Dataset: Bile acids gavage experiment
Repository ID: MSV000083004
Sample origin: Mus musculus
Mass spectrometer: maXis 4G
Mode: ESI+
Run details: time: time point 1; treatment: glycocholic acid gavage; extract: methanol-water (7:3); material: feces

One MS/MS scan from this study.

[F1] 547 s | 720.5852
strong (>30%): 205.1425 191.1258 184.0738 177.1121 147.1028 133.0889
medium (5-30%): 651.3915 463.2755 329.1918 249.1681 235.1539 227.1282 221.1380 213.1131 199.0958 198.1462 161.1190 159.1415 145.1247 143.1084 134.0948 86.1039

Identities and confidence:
F1 (720.5852): [M+H]+ of PC O-32:0, C40H82NO7P (rule-based lipid annotation). Sum composition; the individual chains are not resolved.
